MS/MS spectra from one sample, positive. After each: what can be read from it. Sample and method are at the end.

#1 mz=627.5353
91.0541, 19 = C7H7+
93.0697, 11 = C7H9+
95.0854, 31 = C7H11+
97.0647, 3
97.1011, 11 = C7H13+
105.0699, 16 = C8H9+
107.0855, 7 = C8H11+
109.1012, 17 = C8H13+
111.1169, 6 = C8H15+
117.0701, 8 = C9H9+
119.0857, 23 = C9H11+
121.1013, 9 = C9H13+
123.1171, 9 = C9H15+
129.0700, 3
131.0858, 9 = C10H11+
133.1014, 19 = C10H13+
135.1173, 4 = C10H15+
137.1328, 6 = C10H17+
143.0857, 3
145.1014, 6 = C11H13+
147.1172, 9 = C11H15+
149.1322, 2
157.1015, 5 = C12H13+
161.1329, 6 = C12H17+
171.1171, 5 = C13H15+
175.1486, 4 = C13H19+
185.1329, 4
189.1643, 3
201.1638, 3
203.1798, 22 = C15H23+
267.2694, 6 = C18H35O+
269.2266, 6 = C20H29+
285.2797, 3
341.3054, 100 = C21H41O3+
395.3160, 11 = C24H43O4+
627.5360, 37 = C41H71O4+ precursor
Assignment: Ion formula C41H71O4+; adduct and structure open. Confidence 0.96. tR 1019 s.

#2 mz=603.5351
91.0541, 2 = C7H7+
93.0698, 7 = C7H9+
95.0854, 38 = C7H11+
97.0645, 1
97.1010, 12 = C7H13+
99.0805, 2 = C6H11O+
105.0697, 3 = C8H9+
107.0856, 6 = C8H11+
109.1012, 27 = C8H13+
111.0797, 1
111.1169, 7 = C8H15+
119.0856, 4 = C9H11+
121.1013, 8 = C9H13+
123.1169, 19 = C9H15+
125.1323, 1
133.1014, 7 = C10H13+
135.1171, 8 = C10H15+
137.1327, 10 = C10H17+
147.1173, 5 = C11H15+
149.1327, 5 = C11H17+
151.1484, 4 = C11H19+
153.1275, 3 = C10H17O+
161.1328, 5 = C12H17+
163.1483, 5 = C12H19+
165.1641, 2 = C12H21+
175.1485, 6 = C13H19+
177.1638, 1
189.1646, 2 = C14H21+
245.2267, 4 = C18H29+
247.2421, 1
249.2581, 2 = C18H33+
263.2373, 14 = C18H31O+
265.2523, 2 = C18H33O+
267.2684, 6 = C18H35O+
469.3302, 3
603.5356, 100 = C39H71O4+ precursor
Assignment: Likely formula C39H72O5 ([M+H-H2O]+, ion C39H71O4+). Confidence 0.92. tR 1032 s.

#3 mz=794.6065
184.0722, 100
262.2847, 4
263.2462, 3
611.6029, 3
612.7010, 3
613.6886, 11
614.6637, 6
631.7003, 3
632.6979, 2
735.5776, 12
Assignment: Level 3: PC O-38:5 | C46H84NO7P | [M+H]+. tR 1194 s.

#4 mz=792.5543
91.0541, 8 = C7H7+
93.0697, 7 = C7H9+
95.0854, 11 = C7H11+
97.1011, 4 = C7H13+
105.0698, 6 = C8H9+
107.0854, 4
109.1012, 8 = C8H13+
111.1168, 3
117.0699, 6 = C9H9+
119.0856, 7 = C9H11+
121.1013, 3
123.1169, 4
129.0700, 3
131.0857, 9 = C10H11+
133.1015, 4
143.0857, 3
145.1013, 6 = C11H13+
157.1013, 2
159.1169, 4
161.1328, 2
171.1170, 2
173.1328, 3
184.0738, 6 = C5H15NO4P+
201.1640, 3
267.2688, 4
310.3113, 3
341.3052, 11 = C21H41O3+
354.2793, 7 = C24H36NO+
385.2742, 4 = C25H37O3+
651.5358, 100 = C43H71O4+
Assignment: Ion formula C45H79NO8P+; adduct and structure open. Confidence 0.99. tR 1230 s.

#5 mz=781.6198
146.9820, 12 = C2H5NaO4P+
558.5616, 3
576.5733, 2
598.5541, 100 = C38H73NNaO2+
722.5464, 44 = C40H78NNaO6P+ (loss of C3H9N)
781.6185, 23 = C43H87N2NaO6P+ precursor
Assignment: Likely formula C43H87N2O6P ([M+Na]+, ion C43H87N2NaO6P+). Confidence 0.95. tR 1320 s.

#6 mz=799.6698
184.0745, 100 = C5H15NO4P+
547.4019, 3
658.6140, 3
781.7535, 21
Assignment: sphingomyelin; SM 41:2;O2; C46H91N2O6P; [M+H]+. Sum composition; the individual chains are not resolved. tR 1370 s.

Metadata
Source: Homo sapiens
MS platform: LTQ Velos ETD
Method: LC-MS/MS lipidomics, positive mode
Clinical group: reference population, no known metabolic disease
Material: cerebrospinal fluid
Project: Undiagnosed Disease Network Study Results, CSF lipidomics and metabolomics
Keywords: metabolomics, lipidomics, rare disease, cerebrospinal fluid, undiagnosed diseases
